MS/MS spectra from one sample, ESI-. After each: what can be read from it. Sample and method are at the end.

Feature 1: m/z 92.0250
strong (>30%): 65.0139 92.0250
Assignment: Likely formula C4H3N3 ([M-H]-, ion C4H2N3-). (p = 0.97). Elutes at 634 s. Collision energy 40.
Peak formulas, by exact mass: 65.0139 = C3HN2- | 92.0250 = C4H2N3- (precursor)

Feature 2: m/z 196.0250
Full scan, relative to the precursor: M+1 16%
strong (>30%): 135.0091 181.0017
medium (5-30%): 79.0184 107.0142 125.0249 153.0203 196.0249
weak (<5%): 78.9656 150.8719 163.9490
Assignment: Likely formula C8H7NO5 ([M-H]-, ion C8H6NO5-). (p = 1.00). Elutes at 637 s. Collision energy 40.
Peak formulas, by exact mass: 79.0184 = C5H3O- | 125.0249 = C6H5O3- | 153.0203 = C7H5O4- | 196.0249 = C8H6NO5- (precursor)
Possible structures for C8H7NO5 [M-H]- (probability): 5-Nitrovanillin, COc1cc(C=O)cc([N+](=O)[O-])c1O, p=57% | not listed, p=43%

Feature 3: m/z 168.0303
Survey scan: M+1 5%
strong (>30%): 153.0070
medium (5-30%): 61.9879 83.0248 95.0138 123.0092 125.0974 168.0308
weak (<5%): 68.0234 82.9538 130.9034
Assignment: The ion is C7H6NO4-. (p = 1.00). Elutes at 638 s. Collision energy 40.
Peak formulas, by exact mass: 95.0138 = C5H3O2- | 168.0308 = C7H6NO4- (precursor)

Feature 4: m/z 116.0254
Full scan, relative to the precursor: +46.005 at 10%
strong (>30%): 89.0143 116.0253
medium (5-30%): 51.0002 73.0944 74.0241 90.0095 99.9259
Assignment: Likely formula C6H3N3 ([M-H]-, ion C6H2N3-). (p = 0.96). Elutes at 650 s. Collision energy 40.
Peak formulas, by exact mass: 90.0095 = C4N3- | 116.0253 = C6H2N3- (precursor)
Possible structures for C6H3N3 [M-H]- (probability): prop-1-ene-1,1,3-tricarbonitrile, N#CCC=C(C#N)C#N, p=10% | 1H-pyrrole-3,4-dicarbonitrile, N#Cc1c[nH]cc1C#N, p=4% | 1H-pyrrole-2,3-dicarbonitrile, N#Cc1cc[nH]c1C#N, p=3% | not listed, p=83%

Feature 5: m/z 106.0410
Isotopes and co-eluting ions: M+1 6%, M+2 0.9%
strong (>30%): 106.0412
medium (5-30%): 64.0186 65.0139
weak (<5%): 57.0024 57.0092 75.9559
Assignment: Likely formula C5H5N3 ([M-H]-, ion C5H4N3-). (p = 0.95). Elutes at 657 s. Collision energy 40.
Peak formulas, by exact mass: 64.0186 = C4H2N- | 65.0139 = C3HN2- | 106.0412 = C5H4N3- (precursor)

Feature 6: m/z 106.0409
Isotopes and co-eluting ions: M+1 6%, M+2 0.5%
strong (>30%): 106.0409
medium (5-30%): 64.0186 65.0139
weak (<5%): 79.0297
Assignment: Likely formula C5H5N3 ([M-H]-, ion C5H4N3-). (p = 0.98). Elutes at 636 s. Collision energy 40.
Peak formulas, by exact mass: 64.0186 = C4H2N- | 65.0139 = C3HN2- | 79.0297 = C4H3N2- | 106.0409 = C5H4N3- (precursor)
Possible structures for C5H5N3 [M-H]- (probability): 2-(1-aminoethylidene)propanedinitrile, CC(N)=C(C#N)C#N, p=6% | CC(CC#N)=NC#N (in silico), p=5% | not listed, p=89%

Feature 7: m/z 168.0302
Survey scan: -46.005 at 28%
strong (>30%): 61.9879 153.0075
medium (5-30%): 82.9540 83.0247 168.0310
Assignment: The ion is C7H6NO4-. (p = 1.00). Elutes at 649 s. Collision energy 40.

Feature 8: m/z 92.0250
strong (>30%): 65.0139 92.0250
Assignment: Likely formula C4H3N3 ([M-H]-, ion C4H2N3-). Class: Organonitrogen compounds. (p = 0.99). Elutes at 647 s. Collision energy 40.
Peak formulas, by exact mass: 65.0139 = C3HN2- | 92.0250 = C4H2N3- (precursor)
Possible structures for C4H3N3 [M-H]- (probability): 2-(aminomethylidene)propanedinitrile, N#CC(C#N)=CN, p=29% | 2-aminobut-2-enedinitrile, N#CC=C(N)C#N, p=5% | 1H-pyrazole-4-carbonitrile, N#Cc1cn[nH]c1, p=4% | not listed, p=62%

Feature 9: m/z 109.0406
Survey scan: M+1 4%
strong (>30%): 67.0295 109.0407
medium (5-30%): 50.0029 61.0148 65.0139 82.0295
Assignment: Likely formula C5H6N2O ([M-H]-, ion C5H5N2O-). (p = 0.97). Elutes at 654 s. Collision energy 40.
Peak formulas, by exact mass: 50.0029 = C3N- | 65.0139 = C3HN2- | 67.0295 = C3H3N2- | 82.0295 = C4H4NO- | 109.0407 = C5H5N2O- (precursor)
Possible structures for C5H6N2O [M-H]- (probability): N-[(Z)-2-cyanoethenyl]acetamide, CC(=O)NC=CC#N, p=30% | N-(1-cyanoethenyl)acetamide, C=C(C#N)NC(C)=O, p=12% | 1-Acetylimidazole, CC(=O)n1ccnc1, p=4% | not listed, p=54%

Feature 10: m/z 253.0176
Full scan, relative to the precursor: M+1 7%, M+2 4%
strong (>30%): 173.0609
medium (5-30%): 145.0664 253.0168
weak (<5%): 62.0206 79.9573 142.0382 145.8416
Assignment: Likely formula C11H10O5S ([M-H]-, ion C11H9O5S-). (p = 0.89). Elutes at 643 s. Collision energy 40.
Peak formulas, by exact mass: 145.0664 = C10H9O- | 173.0609 = C11H9O2- | 253.0168 = C11H9O5S- (precursor)

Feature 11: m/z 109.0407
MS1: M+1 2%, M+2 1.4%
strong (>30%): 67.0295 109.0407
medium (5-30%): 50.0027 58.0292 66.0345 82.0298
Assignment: Likely formula C5H6N2O ([M-H]-, ion C5H5N2O-). (p = 0.99). Elutes at 644 s. Collision energy 40.
Peak formulas, by exact mass: 50.0027 = C3N- | 66.0345 = C4H4N- | 67.0295 = C3H3N2- | 82.0298 = C4H4NO- | 109.0407 = C5H5N2O- (precursor)
Possible structures for C5H6N2O [M-H]- (probability): N-[(Z)-2-cyanoethenyl]acetamide, CC(=O)NC=CC#N, p=31% | N-(1-cyanoethenyl)acetamide, C=C(C#N)NC(C)=O, p=12% | 1-Acetylimidazole, CC(=O)n1ccnc1, p=4% | not listed, p=53%

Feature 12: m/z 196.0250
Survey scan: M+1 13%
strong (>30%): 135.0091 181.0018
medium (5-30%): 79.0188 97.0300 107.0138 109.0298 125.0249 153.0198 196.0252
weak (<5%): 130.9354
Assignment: Likely formula C8H7NO5 ([M-H]-, ion C8H6NO5-). (p = 1.00). Elutes at 648 s. Collision energy 40.
Peak formulas, by exact mass: 79.0188 = C5H3O- | 97.0300 = C5H5O2- | 109.0298 = C6H5O2- | 125.0249 = C6H5O3- | 153.0198 = C7H5O4- | 196.0252 = C8H6NO5- (precursor)
Possible structures for C8H7NO5 [M-H]- (probability): 5-Nitrovanillin, COc1cc(C=O)cc([N+](=O)[O-])c1O, p=57% | not listed, p=43%

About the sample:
Organism: Canis lupus familiaris
Mass spectrometer: Thermo Q Exactive Orbitrap
Preparation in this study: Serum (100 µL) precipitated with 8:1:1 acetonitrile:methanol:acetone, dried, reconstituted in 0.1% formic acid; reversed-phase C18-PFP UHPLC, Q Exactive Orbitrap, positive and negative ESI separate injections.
Material: serum
This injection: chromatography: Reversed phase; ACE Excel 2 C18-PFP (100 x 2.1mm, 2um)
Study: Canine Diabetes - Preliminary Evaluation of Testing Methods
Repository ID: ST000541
